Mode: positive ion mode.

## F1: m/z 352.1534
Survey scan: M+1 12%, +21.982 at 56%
m/z 175.106 ... 32; 150.059 ... 30 C5H12NO2S+; 130.086 ... 100 C6H12NO2+; 112.076 ... 29 C6H10NO+; 84.044 ... 29 C4H6NO+; 74.060 ... 98 C3H8NO+; 56.050 ... 25 C3H6N+
Assignment: C13H26N3O6S+; most likely C13H25N3O6S as [M+H]+. No structure assigned. tR 8.5 min. Collision energy 50.
Structure candidates for C13H25N3O6S [M+H]+, most likely first: Thr-Thr-Met, CSCCC(NC(=O)C(NC(=O)C(N)C(C)O)C(C)O)C(=O)O, p=49%; not listed, p=51%

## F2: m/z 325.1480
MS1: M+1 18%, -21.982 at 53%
m/z 325.150 ... 100 precursor; 268.127 ... 34 C10H19N3NaO4+ (C2H3NO lost); 222.121 ... 27 C9H17N3NaO2+; 168.008 ... 14; 59.972 ... 13
Assignment: C12H22N4NaO5+; most likely C12H22N4O5 as [M+Na]+. No structure assigned. tR 8.6 min. Collision energy 50.

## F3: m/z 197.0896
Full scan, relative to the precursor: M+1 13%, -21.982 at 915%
m/z 197.090 ... 29 precursor; 186.939 ... 18; 152.068 ... 67 C6H11NNaO2+ (CH3NO lost); 108.025 ... 17; 98.060 ... 37 C5H8NO+ (C2H6NNaO2 lost); 86.097 ... 38 C5H12N+; 84.044 ... 100 C4H6NO+; 70.065 ... 80 C4H8N+; 69.070 ... 25 C5H9+
Assignment: Composition C7H14N2NaO3+; not identified further. Another ion of the same compound would help confirm this. tR 8.9 min. Collision energy 50.

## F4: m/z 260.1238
m/z 243.170 ... 3; 147.113 ... 4 C6H15N2O2+; 130.086 ... 3; 129.102 ... 5 C6H13N2O+; 101.107 ... 2; 86.096 ... 3; 84.081 ... 100 C5H10N+; 67.054 ... 1; 56.049 ... 3
Assignment: Composition C10H18N3O5+; not identified further. Likely class: Carboxylic acids and derivatives. tR 10.9 min. Collision energy 50.

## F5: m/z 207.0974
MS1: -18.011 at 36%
m/z 120.066 ... 34 C4H10NO3+ (C3H5NO2 lost); 107.847 ... 11; 74.060 ... 25 C3H8NO+; 60.044 ... 100 C2H6NO+; 53.015 ... 11
Assignment: Composition C7H15N2O5+; not identified further. Likely class: Carboxylic acids and derivatives. tR 11.3 min. Collision energy 50.
Structure candidates for C7H14N2O5 [M+H]+, most likely first: Serinylthreonine, CC(O)C(NC(=O)C(N)CO)C(=O)O, p=6%; 2-amino-3-[(2S)-2-amino-3-hydroxypropanoyl]oxybutanoic acid, CC(OC(=O)C(N)CO)C(N)C(=O)O, p=4%; not listed, p=90%

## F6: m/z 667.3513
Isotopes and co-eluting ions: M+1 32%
m/z 667.352 ... 100 precursor; 650.322 ... 16; 396.188 ... 14 C19H28N2O7+•; 312.169 ... 9 C16H23N3NaO2+; 311.170 ... 9 C13H27O8+; 226.120 ... 10 C13H17NNaO+; 183.074 ... 9 C6H12N2NaO3+; 171.077 ... 30 C7H11N2O3+; 155.081 ... 9 C7H11N2O2+; 143.081 ... 25 C6H11N2O2+; 141.102 ... 12 C7H13N2O+; 127.087 ... 37 C6H11N2O+; 112.087 ... 10 C5H10N3+; 86.060 ... 46 C4H8NO+
Assignment: Level 4: C30H52N4O11 | [M+Na]+. tR 11.3 min. Collision energy 50.

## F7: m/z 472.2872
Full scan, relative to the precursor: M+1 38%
m/z 472.288 ... 12 precursor; 227.103 ... 8 C10H15N2O4+; 217.118 ... 4 C9H17N2O4+; 211.156 ... 12 C10H19N4O+; 194.042 ... 4; 169.133 ... 5 C9H17N2O+; 121.161 ... 5; 112.087 ... 12 C5H10N3+; 84.081 ... 16 C5H10N+; 84.044 ... 5 C4H6NO+; 75.964 ... 4; 75.899 ... 5; 72.081 ... 7 C4H10N+; 70.065 ... 100 C4H8N+; 69.086 ... 5
Assignment: Composition C20H38N7O6+; not identified further. tR 11.6 min. Collision energy 50.

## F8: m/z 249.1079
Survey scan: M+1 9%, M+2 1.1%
m/z 249.108 ... 1 precursor; 231.097 ... 2; 170.044 ... 4 C7H8NO4+ (C2H9NO2 lost); 148.060 ... 31 C5H10NO4+; 140.071 ... 1; 130.050 ... 17 C5H8NO3+; 102.055 ... 10 C4H8NO2+; 84.044 ... 33 C4H6NO+; 74.060 ... 100 C3H8NO+; 70.065 ... 2; 58.065 ... 5 C3H8N+; 57.033 ... 3; 56.049 ... 26 C3H6N+
Assignment: Composition C9H17N2O6+; not identified further. Likely class: Carboxylic acids and derivatives. tR 11.6 min. Collision energy 50.

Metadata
Sample origin: Escherichia coli
Acquired on: Thermo Orbitrap Exploris 240
This injection: material: culture supernatant; time: 4 h; strain: clinical isolate; dose: 4x MIC
Study: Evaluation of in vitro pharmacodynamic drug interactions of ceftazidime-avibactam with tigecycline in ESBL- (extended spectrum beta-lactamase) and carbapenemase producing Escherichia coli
